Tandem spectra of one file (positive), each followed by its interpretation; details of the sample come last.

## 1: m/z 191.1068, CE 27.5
'55.0187': 21 "C3H3O+"
'67.0551': 29 "C5H7+"
'69.0343': 18 "C4H5O+"
'79.0549': 55 "C6H7+"
'81.0706': 33 "C6H9+"
'83.0498': 21 "C5H7O+"
'91.0548': 54 "C7H7+"
'93.0704': 35 "C7H9+ (C5H6O2 lost)"
'95.0497': 44 "C6H7O+ (C6H8O lost)"
'97.0653': 20 "C6H9O+ (C6H6O lost)"
'105.0703': 31 "C8H9+ (C4H6O2 lost)"
'107.0496': 100 "C7H7O+ (C5H8O lost)"
'107.0859': 46 "C8H11+ (C4H4O2 lost)"
'109.0652': 18 "C7H9O+ (C5H6O lost)"
'117.0701': 31 "C9H9+ (C3H6O2 lost)"
'119.0858': 22 "C9H11+ (C3H4O2 lost)"
'121.0650': 22 "C8H9O+ (C4H6O lost)"
'121.1014': 33 "C9H13+ (C3H2O2 lost)"
'129.0701': 18 "C10H9+ (C2H6O2 lost)"
'131.0857': 50 "C10H11+ (C2H4O2 lost)"
'133.1013': 28 "C10H13+ (C2H2O2 lost)"
'135.0805': 18 "C9H11O+ (C3H4O lost)"
'145.0648': 25 "C10H9O+ (C2H6O lost)"
'145.1013': 68 "C11H13+ (CH2O2 lost)"
'155.0855': 34 "C12H11+ (2 H2O lost)"
'163.1118': 45 "C11H15O+ (CO lost)"
'173.0963': 99 "C12H13O+ (H2O lost)"
'191.1067': 91 "C12H15O2+ precursor"
Assignment: Ion formula C12H15O2+; adduct and structure open. Estimated probability 1.00.

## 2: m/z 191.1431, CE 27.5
'55.0550': 5 "C4H7+"
'67.0550': 3 "C5H7+"
'69.0343': 10 "C4H5O+"
'69.0707': 5 "C5H9+"
'79.0549': 4 "C6H7+"
'83.0498': 9 "C5H7O+"
'91.0548': 11 "C7H7+"
'93.0703': 8 "C7H9+ (C6H10O lost)"
'97.0654': 4 "C6H9O+ (C7H10 lost)"
'105.0703': 23 "C8H9+ (C5H10O lost)"
'107.0860': 22 "C8H11+ (C5H8O lost)"
'117.0703': 4 "C9H9+ (C4H10O lost)"
'119.0858': 10 "C9H11+ (C4H8O lost)"
'121.0653': 4 "C8H9O+ (C5H10 lost)"
'121.1014': 11 "C9H13+ (C4H6O lost)"
'123.0810': 4 "C8H11O+ (C5H8 lost)"
'131.0857': 19 "C10H11+ (C3H8O lost)"
'133.1013': 53 "C10H13+ (C3H6O lost)"
'135.0805': 12 "C9H11O+ (C4H8 lost)"
'143.0854': 5 "C11H11+ (C2H8O lost)"
'145.1012': 11 "C11H13+ (C2H6O lost)"
'147.1169': 10 "C11H15+ (C2H4O lost)"
'149.0963': 5 "C10H13O+ (C3H6 lost)"
'149.1325': 8 "C11H17+ (C2H2O lost)"
'158.1089': 7 "C12H14+•"
'161.0959': 4 "C11H13O+ (C2H6 lost)"
'173.1327': 27 "C13H17+ (H2O lost)"
'191.1430': 100 "C13H19O+ precursor"
Assignment: Ion formula C13H19O+; adduct and structure open. Estimated probability 1.00.

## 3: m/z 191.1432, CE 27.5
'55.0187': 4 "C3H3O+"
'69.0707': 19 "C5H9+"
'79.0550': 2 "C6H7+"
'81.0706': 2 "C6H9+"
'83.0498': 2 "C5H7O+"
'91.0547': 5 "C7H7+"
'93.0704': 14 "C7H9+ (C6H10O lost)"
'95.0861': 2 "C7H11+ (C6H8O lost)"
'97.0655': 2 "C6H9O+ (C7H10 lost)"
'105.0705': 4 "C8H9+ (C5H10O lost)"
'107.0860': 12 "C8H11+ (C5H8O lost)"
'117.0704': 2 "C9H9+ (C4H10O lost)"
'119.0859': 3 "C9H11+ (C4H8O lost)"
'121.0651': 17 "C8H9O+ (C5H10 lost)"
'121.1015': 9 "C9H13+ (C4H6O lost)"
'123.0805': 2 "C8H11O+ (C5H8 lost)"
'131.0858': 4 "C10H11+ (C3H8O lost)"
'133.1013': 6 "C10H13+ (C3H6O lost)"
'135.0807': 7 "C9H11O+ (C4H8 lost)"
'135.1172': 3 "C10H15+ (C3H4O lost)"
'145.1013': 3 "C11H13+ (C2H6O lost)"
'147.1169': 24 "C11H15+ (C2H4O lost)"
'149.0965': 3 "C10H13O+ (C3H6 lost)"
'149.1327': 8 "C11H17+ (C2H2O lost)"
'161.0963': 8 "C11H13O+ (C2H6 lost)"
'173.1328': 9 "C13H17+ (H2O lost)"
'176.1201': 2
'191.1431': 100 "C13H19O+ precursor"
Assignment: Ion formula C13H19O+; adduct and structure open. Estimated probability 1.00.
Candidates, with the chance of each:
4-[(E)-but-2-enylidene]-3,5,5-trimethylcyclohex-2-en-1-one, CC=CC=C1C(C)=CC(=O)CC1(C)C as [M+H]+: 0.06
4-Oxo-.beta.-isodamascol, C=C(C)C(O)C1=C(C)C(=O)CCC1(C)C as [M+H-H2O]+: 0.04
CC12C=CC(=O)CC1C(C)(C)C(O)CC2 as [M+H-H2O]+: 0.03
not listed: 0.87

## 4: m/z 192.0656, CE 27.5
'56.9657': 5
'94.0657': 22 "C6H8N+ (C4H2O3 lost)"
'99.0082': 10 "C4H3O3+ (C6H7N lost)"
'104.0499': 17 "C7H6N+ (C3H4O3 lost)"
'118.0655': 8 "C8H8N+ (C2H2O3 lost)"
'132.0446': 17 "C8H6NO+ (C2H4O2 lost)"
'132.9584': 6
'146.0601': 100 "C9H8NO+ (CH2O2 lost)"
'150.0551': 15 "C8H8NO2+ (C2H2O lost)"
'150.9690': 14
'174.0551': 20 "C10H8NO2+ (H2O lost)"
'192.0657': 16 "C10H10NO3+ precursor"
Assignment: Likely formula C10H9NO3 ([M+H]+, ion C10H10NO3+). Estimated probability 0.86.

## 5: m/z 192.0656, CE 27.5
'91.0548': 9 "C7H7+"
'105.0579': 5
'117.0576': 24 "C8H7N+•"
'119.0494': 6 "C8H7O+ (C2H3NO2 lost)"
'121.0652': 6 "C8H9O+ (C2HNO2 lost)"
'132.0448': 4 "C8H6NO+ (C2H4O2 lost)"
'133.0524': 48 "C8H7NO+•"
'134.0604': 6 "C8H8NO+ (C2H2O2 lost)"
'146.0602': 28 "C9H8NO+ (CH2O2 lost)"
'147.0681': 9
'148.0758': 100 "C9H10NO+ (CO2 lost)"
'160.0505': 8
'174.0551': 13 "C10H8NO2+ (H2O lost)"
'192.0654': 35 "C10H10NO3+ precursor"
Assignment: Likely formula C10H9NO3 ([M+H]+, ion C10H10NO3+). Likely class: Indoles and derivatives. Estimated probability 0.98.
Candidates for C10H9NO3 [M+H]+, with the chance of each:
5-Methoxy-1H-indole-3-carboxylic acid, COc1ccc2[nH]cc(C(=O)O)c2c1: 0.09
5-methoxyindole-1-carboxylic acid, COc1ccc2c(ccn2C(=O)O)c1: 0.04
not listed: 0.87

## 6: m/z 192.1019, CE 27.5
'56.0503': 3 "C3H6N+"
'61.0115': 2
'72.9379': 2
'75.0448': 2 "C3H7O2+"
'90.9483': 2
'91.0548': 2 "C7H7+"
'98.0605': 2 "C5H8NO+ (C6H6O lost)"
'104.0535': 3
'118.0654': 4 "C8H8N+ (C3H6O2 lost)"
'130.0651': 1 "C9H8N+ (C2H6O2 lost)"
'132.0808': 3 "C9H10N+ (C2H4O2 lost)"
'132.9584': 7
'133.0322': 1
'144.0657': 1
'146.0600': 3 "C9H8NO+ (C2H6O lost)"
'146.0963': 2 "C10H12N+ (CH2O2 lost)"
'147.0684': 2
'147.1043': 4 "C10H13N+•"
'148.0757': 2 "C9H10NO+ (C2H4O lost)"
'149.9612': 2
'150.9689': 14
'167.9717': 1
'176.0707': 31 "C10H10NO2+ (CH4 lost)"
'177.0784': 7 "C10H11NO2+•"
'192.1019': 100 "C11H14NO2+ precursor"
Assignment: Ion formula C11H14NO2+; adduct and structure open. Estimated probability 0.96.

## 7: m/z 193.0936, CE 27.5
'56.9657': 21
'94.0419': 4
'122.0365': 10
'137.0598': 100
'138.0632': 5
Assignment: Unknown.

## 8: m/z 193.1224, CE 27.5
'55.0551': 12 "C4H7+"
'67.0551': 30 "C5H7+"
'69.0707': 13 "C5H9+"
'71.0499': 9 "C4H7O+"
'79.0550': 37 "C6H7+"
'81.0706': 38 "C6H9+"
'83.0499': 13 "C5H7O+"
'91.0548': 53 "C7H7+"
'93.0705': 35 "C7H9+"
'95.0497': 65 "C6H7O+ (C6H10O lost)"
'95.0861': 16 "C7H11+ (C5H6O2 lost)"
'105.0703': 46 "C8H9+ (C4H8O2 lost)"
'107.0495': 11 "C7H7O+ (C5H10O lost)"
'107.0860': 28 "C8H11+ (C4H6O2 lost)"
'109.0652': 25 "C7H9O+ (C5H8O lost)"
'111.0444': 35 "C6H7O2+ (C6H10 lost)"
'119.0859': 30 "C9H11+ (C3H6O2 lost)"
'121.1015': 10 "C9H13+ (C3H4O2 lost)"
'129.0700': 14 "C10H9+ (C2H8O2 lost)"
'131.0858': 15 "C10H11+ (C2H6O2 lost)"
'133.1014': 46 "C10H13+ (C2H4O2 lost)"
'135.0806': 36 "C9H11O+ (C3H6O lost)"
'147.1169': 30 "C11H15+ (CH2O2 lost)"
'149.0963': 15 "C10H13O+ (C2H4O lost)"
'151.1119': 28 "C10H15O+ (C2H2O lost)"
'157.1014': 14 "C12H13+ (2 H2O lost)"
'175.1119': 30 "C12H15O+ (H2O lost)"
'193.1225': 100 "C12H17O2+ precursor"
Assignment: Ion formula C12H17O2+; adduct and structure open. Estimated probability 1.00.

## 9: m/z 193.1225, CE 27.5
'55.0551': 17 "C4H7+"
'67.0551': 35 "C5H7+"
'69.0707': 13 "C5H9+"
'79.0550': 48 "C6H7+"
'81.0342': 20 "C5H5O+"
'81.0706': 43 "C6H9+"
'83.0498': 13 "C5H7O+"
'91.0548': 61 "C7H7+"
'93.0705': 36 "C7H9+"
'95.0497': 78 "C6H7O+ (C6H10O lost)"
'95.0861': 23 "C7H11+ (C5H6O2 lost)"
'97.0654': 14 "C6H9O+ (C6H8O lost)"
'105.0704': 49 "C8H9+ (C4H8O2 lost)"
'107.0860': 34 "C8H11+ (C4H6O2 lost)"
'109.0652': 30 "C7H9O+ (C5H8O lost)"
'111.0444': 30 "C6H7O2+ (C6H10 lost)"
'119.0859': 44 "C9H11+ (C3H6O2 lost)"
'129.0701': 18 "C10H9+ (C2H8O2 lost)"
'131.0859': 21 "C10H11+ (C2H6O2 lost)"
'133.1014': 53 "C10H13+ (C2H4O2 lost)"
'135.0806': 36 "C9H11O+ (C3H6O lost)"
'147.0806': 16 "C10H11O+ (C2H6O lost)"
'147.1170': 39 "C11H15+ (CH2O2 lost)"
'149.0962': 28 "C10H13O+ (C2H4O lost)"
'151.1118': 35 "C10H15O+ (C2H2O lost)"
'157.1016': 15 "C12H13+ (2 H2O lost)"
'175.1120': 33 "C12H15O+ (H2O lost)"
'193.1225': 100 "C12H17O2+ precursor"
Assignment: Ion formula C12H17O2+; adduct and structure open. Estimated probability 1.00.

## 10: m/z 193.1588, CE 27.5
'55.0550': 8 "C4H7+"
'67.0550': 10 "C5H7+"
'69.0708': 22 "C5H9+"
'71.0500': 16 "C4H7O+"
'79.0548': 7 "C6H7+"
'81.0707': 18 "C6H9+"
'85.0655': 13 "C5H9O+"
'91.0546': 6 "C7H7+"
'93.0705': 21 "C7H9+"
'95.0497': 36 "C6H7O+ (C7H14 lost)"
'95.0860': 19 "C7H11+ (C6H10O lost)"
'97.1019': 10 "C7H13+ (C6H8O lost)"
'99.0808': 5 "C6H11O+ (C7H10 lost)"
'105.0704': 12 "C8H9+ (C5H12O lost)"
'107.0860': 34 "C8H11+ (C5H10O lost)"
'109.0652': 100 "C7H9O+ (C6H12 lost)"
'109.1016': 14 "C8H13+ (C5H8O lost)"
'111.0807': 7 "C7H11O+ (C6H10 lost)"
'119.0859': 28 "C9H11+ (C4H10O lost)"
'121.1012': 9 "C9H13+ (C4H8O lost)"
'123.1171': 24 "C9H15+ (C4H6O lost)"
'133.1014': 26 "C10H13+ (C3H8O lost)"
'135.1170': 33 "C10H15+ (C3H6O lost)"
'137.0962': 15 "C9H13O+ (C4H8 lost)"
'149.1329': 10 "C11H17+ (C2H4O lost)"
'151.1120': 5 "C10H15O+ (C3H6 lost)"
'175.1483': 42 "C13H19+ (H2O lost)"
'193.1589': 68 "C13H21O+ precursor"
Assignment: Ion formula C13H21O+; adduct and structure open. Estimated probability 1.00.
Candidates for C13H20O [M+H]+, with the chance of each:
Ionone, CC(=O)C=CC1C(C)=CCCC1(C)C: 0.39
pseudoionone, CC(=O)C=CC=C(C)CCC=C(C)C: 0.10
7-methyl-4-propan-2-yl-1,3,3a,4,5,7a-hexahydroinden-2-one, CC1=CCC(C(C)C)C2CC(=O)CC12: 0.04
not listed: 0.47

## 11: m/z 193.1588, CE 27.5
'55.0552': 25 "C4H7+"
'67.0551': 32 "C5H7+"
'69.0343': 17 "C4H5O+"
'69.0707': 22 "C5H9+"
'81.0705': 38 "C6H9+"
'83.0498': 26 "C5H7O+"
'83.0861': 13 "C6H11+"
'91.0548': 16 "C7H7+"
'93.0704': 30 "C7H9+"
'95.0861': 63 "C7H11+ (C6H10O lost)"
'105.0703': 31 "C8H9+ (C5H12O lost)"
'107.0860': 68 "C8H11+ (C5H10O lost)"
'109.0652': 16 "C7H9O+ (C6H12 lost)"
'109.1016': 95 "C8H13+ (C5H8O lost)"
'111.0809': 11 "C7H11O+ (C6H10 lost)"
'119.0858': 82 "C9H11+ (C4H10O lost)"
'121.1015': 38 "C9H13+ (C4H8O lost)"
'123.0807': 47 "C8H11O+ (C5H10 lost)"
'123.1170': 16 "C9H15+ (C4H6O lost)"
'133.1013': 59 "C10H13+ (C3H8O lost)"
'135.1170': 100 "C10H15+ (C3H6O lost)"
'137.0962': 36 "C9H13O+ (C4H8 lost)"
'147.1169': 11 "C11H15+ (C2H6O lost)"
'149.1325': 26 "C11H17+ (C2H4O lost)"
'151.1117': 10 "C10H15O+ (C3H6 lost)"
'151.1479': 11 "C11H19+ (C2H2O lost)"
'175.1483': 61 "C13H19+ (H2O lost)"
'193.1588': 80 "C13H21O+ precursor"
Assignment: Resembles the [M+H-2H2O]+ spectrum of 12-Hydroxy lauric acid (O=C(O)CCCCCCCCCCCO, m/z 181.1587); the precursor differs by +C. That gives C13H21O+. The formula is firmer than the structure.

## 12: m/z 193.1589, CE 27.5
'55.0552': 6 "C4H7+"
'67.0550': 13 "C5H7+"
'69.0708': 10 "C5H9+"
'79.0549': 10 "C6H7+"
'81.0342': 9 "C5H5O+"
'81.0706': 12 "C6H9+"
'91.0549': 22 "C7H7+"
'93.0704': 16 "C7H9+"
'95.0498': 9 "C6H7O+ (C7H14 lost)"
'95.0861': 25 "C7H11+ (C6H10O lost)"
'105.0703': 27 "C8H9+ (C5H12O lost)"
'107.0859': 14 "C8H11+ (C5H10O lost)"
'109.1016': 23 "C8H13+ (C5H8O lost)"
'119.0859': 73 "C9H11+ (C4H10O lost)"
'121.1013': 8 "C9H13+ (C4H8O lost)"
'131.0856': 5 "C10H11+ (C3H10O lost)"
'133.0652': 6
'133.1013': 83 "C10H13+ (C3H8O lost)"
'135.1170': 21 "C10H15+ (C3H6O lost)"
'137.0962': 9 "C9H13O+ (C4H8 lost)"
'145.1014': 5 "C11H13+ (C2H8O lost)"
'147.0809': 5
'147.1169': 27 "C11H15+ (C2H6O lost)"
'149.0235': 7
'149.1330': 7 "C11H17+ (C2H4O lost)"
'175.1128': 7
'175.1483': 100 "C13H19+ (H2O lost)"
'193.1591': 18 "C13H21O+ precursor"
Assignment: Ion formula C13H21O+; adduct and structure open. Estimated probability 1.00.

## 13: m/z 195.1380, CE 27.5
'55.0552': 18 "C4H7+"
'67.0551': 74 "C5H7+"
'69.0707': 20 "C5H9+"
'71.0500': 7 "C4H7O+"
'79.0550': 44 "C6H7+"
'81.0342': 13 "C5H5O+"
'81.0706': 100 "C6H9+"
'83.0499': 10 "C5H7O+"
'83.0863': 13 "C6H11+"
'85.0656': 6 "C5H9O+"
'91.0548': 46 "C7H7+"
'93.0705': 69 "C7H9+"
'95.0498': 7 "C6H7O+"
'95.0861': 37 "C7H11+"
'97.0654': 13 "C6H9O+ (C6H10O lost)"
'105.0703': 16 "C8H9+ (C4H10O2 lost)"
'107.0860': 28 "C8H11+ (C4H8O2 lost)"
'117.0702': 14 "C9H9+ (C3H10O2 lost)"
'121.1014': 10 "C9H13+ (C3H6O2 lost)"
'131.0858': 15 "C10H11+ (C2H8O2 lost)"
'133.1015': 31 "C10H13+ (C2H6O2 lost)"
'135.0811': 7 "C9H11O+ (C3H8O lost)"
'135.1170': 38 "C10H15+ (C2H4O2 lost)"
'149.1329': 20 "C11H17+ (CH2O2 lost)"
'159.1169': 16 "C12H15+ (2 H2O lost)"
'177.0550': 6
'177.1275': 13 "C12H17O+ (H2O lost)"
'195.1379': 22 "C12H19O2+ precursor"
Assignment: Ion formula C12H19O2+; adduct and structure open. Estimated probability 1.00.

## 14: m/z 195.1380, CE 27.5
'55.0552': 10 "C4H7+"
'57.0344': 38 "C3H5O+"
'67.0551': 27 "C5H7+"
'69.0707': 8 "C5H9+"
'79.0549': 20 "C6H7+"
'81.0342': 11 "C5H5O+"
'81.0706': 37 "C6H9+"
'85.0655': 10 "C5H9O+"
'91.0549': 15 "C7H7+"
'93.0705': 35 "C7H9+"
'95.0498': 12 "C6H7O+"
'95.0861': 32 "C7H11+"
'97.0653': 7 "C6H9O+ (C6H10O lost)"
'105.0703': 8 "C8H9+ (C4H10O2 lost)"
'107.0860': 14 "C8H11+ (C4H8O2 lost)"
'117.0339': 10
'121.1014': 9 "C9H13+ (C3H6O2 lost)"
'123.0807': 100 "C8H11O+ (C4H8O lost)"
'131.0859': 7 "C10H11+ (C2H8O2 lost)"
'133.1014': 8 "C10H13+ (C2H6O2 lost)"
'135.0807': 7 "C9H11O+ (C3H8O lost)"
'135.1171': 13 "C10H15+ (C2H4O2 lost)"
'138.0662': 8
'145.0284': 14
'159.1170': 7 "C12H15+ (2 H2O lost)"
'177.0547': 18
'177.1275': 10 "C12H17O+ (H2O lost)"
'195.1381': 12 "C12H19O2+ precursor"
Assignment: Likely formula C12H18O2 ([M+H]+, ion C12H19O2+). Estimated probability 0.97.

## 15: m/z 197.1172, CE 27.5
'67.0550': 6
'70.9586': 14
'72.9379': 7
'79.0550': 7 "C6H7+"
'81.0706': 7 "C6H9+"
'91.0548': 19 "C7H7+"
'93.0704': 22 "C7H9+"
'95.0497': 9 "C6H7O+"
'105.0703': 47 "C8H9+ (C3H8O3 lost)"
'107.0860': 60 "C8H11+ (C3H6O3 lost)"
'109.0650': 5 "C7H9O+ (C4H8O2 lost)"
'109.1017': 7 "C8H13+ (C3H4O3 lost)"
'111.9848': 11
'119.0192': 4
'119.0857': 7 "C9H11+ (C2H6O3 lost)"
'121.0651': 6 "C8H9O+ (C3H8O2 lost)"
'129.9949': 7
'132.9583': 22
'133.1013': 66 "C10H13+ (CH2O2 + H2O lost)"
'135.1169': 50 "C10H15+ (CH2O3 lost)"
'137.0959': 4 "C9H13O+ (C2H4O2 lost)"
'150.9689': 32
'151.1119': 5 "C10H15O+ (CH2O2 lost)"
'155.9745': 16
'161.0962': 31 "C11H13O+ (2 H2O lost)"
'173.9849': 20
'179.1067': 100 "C11H15O2+ (H2O lost)"
'197.1174': 67 "C11H17O3+ precursor"
Assignment: [M+H]+ of C11H16O3. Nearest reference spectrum Loliolide, CC1(C)CC(O)CC2(C)OC(=O)C=C12; the fit is partial, so an isomer is as likely.

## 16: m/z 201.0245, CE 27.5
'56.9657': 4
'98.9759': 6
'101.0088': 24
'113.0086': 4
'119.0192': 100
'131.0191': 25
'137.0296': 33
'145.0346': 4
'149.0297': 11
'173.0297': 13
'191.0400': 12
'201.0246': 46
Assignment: Not annotated.

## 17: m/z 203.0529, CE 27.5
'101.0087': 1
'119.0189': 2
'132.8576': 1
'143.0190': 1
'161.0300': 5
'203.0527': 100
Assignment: Unassigned.

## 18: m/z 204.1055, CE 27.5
'55.0186': 6 "C3H3O+"
'55.0551': 32 "C4H7+"
'58.9959': 62 "C2H3S+"
'60.0453': 100 "C2H6NO+"
'61.0115': 7 "C2H5S+"
'69.0706': 5 "C5H9+"
'73.0114': 20 "C3H5S+"
'76.0222': 16 "C2H6NS+"
'79.0548': 9 "C6H7+"
'81.0706': 59 "C6H9+"
'83.0862': 11 "C6H11+"
'84.0450': 9 "C4H6NO+"
'85.0292': 8 "C4H5O2+"
'86.9906': 37 "C3H3OS+"
'97.0290': 7 "C5H5O2+"
'100.1126': 91 "C6H14N+"
'101.0173': 20
'105.0010': 16 "C3H5O2S+ (C6H13N lost)"
'114.0555': 5 "C5H8NO2+ (C4H10S lost)"
'115.0582': 18 "C6H11S+ (C3H7NO2 lost)"
'116.0532': 8 "C5H10NS+ (C4H8O2 lost)"
'126.0553': 11 "C6H8NO2+ (C3H10S lost)"
'141.0731': 8 "C8H13S+ (CH5NO2 lost)"
'149.0236': 6
'158.0999': 36 "C8H16NS+ (CH2O2 lost)"
'187.0789': 73 "C9H15O2S+ (NH3 lost)"
'189.1151': 5
'204.1055': 34 "C9H18NO2S+ precursor"
Assignment: Likely formula C9H17NO2S ([M+H]+, ion C9H18NO2S+). Estimated probability 0.95.
Candidates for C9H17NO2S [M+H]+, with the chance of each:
2-pentyl-1,3-thiazolidine-4-carboxylic acid, CCCCCC1NC(C(=O)O)CS1: 0.37
2-pentan-2-yl-1,3-thiazolidine-4-carboxylic acid, CCCC(C)C1NC(C(=O)O)CS1: 0.06
CC(C)CCC1NC(C(=O)O)CS1 (in silico): 0.03
not listed: 0.54

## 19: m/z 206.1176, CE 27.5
'91.0549': 4 "C7H7+"
'93.0704': 3 "C7H9+"
'94.0738': 3
'117.0701': 1 "C9H9+ (C3H7NO2 lost)"
'118.0655': 10 "C8H8N+ (C4H8O2 lost)"
'119.0496': 1 "C8H7O+ (C4H9NO lost)"
'119.0733': 6 "C8H9N+•"
'120.0813': 1 "C8H10N+ (C4H6O2 lost)"
'121.0652': 3 "C8H9O+ (C4H7NO lost)"
'122.0683': 5
'132.0809': 2 "C9H10N+ (C3H6O2 lost)"
'134.0966': 34 "C9H12N+ (C3H4O2 lost)"
'147.0441': 1 "C9H7O2+ (C3H9N lost)"
'160.1121': 2 "C11H14N+ (CH2O2 lost)"
'161.1201': 2
'190.0863': 7 "C11H12NO2+ (CH4 lost)"
'191.0943': 3
'206.1176': 100 "C12H16NO2+ precursor"
Assignment: Ion formula C12H16NO2+; adduct and structure open. Estimated probability 0.97.

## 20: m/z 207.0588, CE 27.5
'71.9910': 11 "C2H2NS+"
'91.0548': 4 "C7H7+"
'117.0576': 8
'130.0653': 100 "C9H8N+ (CH3NOS lost)"
'156.0682': 5
'162.0374': 6 "C9H8NS+ (CH3NO lost)"
'173.0296': 14 "C10H7NS+•"
'174.0374': 24
'175.0392': 4
'190.0560': 5
'207.0594': 5 "C10H11N2OS+ precursor"
Assignment: Likely formula C10H10N2OS ([M+H]+, ion C10H11N2OS+). Estimated probability 1.00.
Candidates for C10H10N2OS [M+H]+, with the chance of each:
N-hydroxy-2-(1H-indol-3-yl)ethanethioamide, ON=C(S)Cc1c[nH]c2ccccc12: 0.41
not listed: 0.59

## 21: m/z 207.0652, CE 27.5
'65.0394': 10 "C5H5+"
'67.0551': 5
'89.0393': 5 "C7H5+"
'91.0548': 100 "C7H7+ benzyl/tropylium"
'95.0861': 8
'105.0703': 8
'107.0860': 6
'109.0652': 9
'118.0416': 9
'119.0495': 97 "C8H7O+ (C3H4O3 lost)"
'119.0858': 8
'121.1016': 4
'123.0808': 8
'132.0209': 8
'146.0364': 10
'147.0441': 73 "C9H7O2+ coumaroyl acylium"
'147.1170': 6
'149.0235': 10 "C8H5O3+ (C3H6O lost)"
'149.0962': 10
'157.0399': 8
'164.0471': 5
'174.0312': 9
'175.0391': 90 "C10H7O3+ (CH4O lost)"
'179.0705': 10 "C10H11O3+ (CO lost)"
'189.0909': 5
'189.1276': 6
'192.0417': 20 "C10H8O4+•"
'207.0653': 48 "C11H11O4+ precursor"
Assignment: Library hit: Sinapic acid; C11H12O5; [M+H-H2O]+; COc1cc(C=CC(=O)O)cc(OC)c1O.

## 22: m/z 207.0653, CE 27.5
'65.0394': 9 "C5H5+"
'67.0551': 10 "C5H7+"
'91.0548': 100 "C7H7+"
'93.0705': 8 "C7H9+"
'95.0861': 25
'105.0703': 11 "C8H9+"
'107.0860': 8 "C8H11+ (C3O4 lost)"
'118.0416': 8
'119.0495': 88 "C8H7O+ (C3H4O3 lost)"
'119.0858': 19 "C9H11+ (C2O4 lost)"
'121.1015': 7
'123.0808': 17 "C8H11O+ (C3O3 lost)"
'132.0208': 7
'133.1014': 8
'146.0364': 7
'147.0441': 69 "C9H7O2+ (C2H4O2 lost)"
'147.1169': 10
'149.0235': 9 "C8H5O3+ (C3H6O lost)"
'149.0962': 28
'157.0398': 9
'161.1324': 19
'164.0468': 5
'174.0314': 8
'175.0391': 79 "C10H7O3+ (CH4O lost)"
'179.0704': 7 "C10H11O3+ (CO lost)"
'189.1276': 20
'192.0418': 24 "C10H8O4+•"
'207.0653': 50 "C11H11O4+ precursor"
Assignment: Ion formula C11H11O4+; adduct and structure open. Estimated probability 1.00.

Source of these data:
Source given for the study: Raphanus sativus
Mass spectrometer: Q Exactive
Data set: Reference metabolome of Raphanus sativus, several tissues, redundant spectra removed
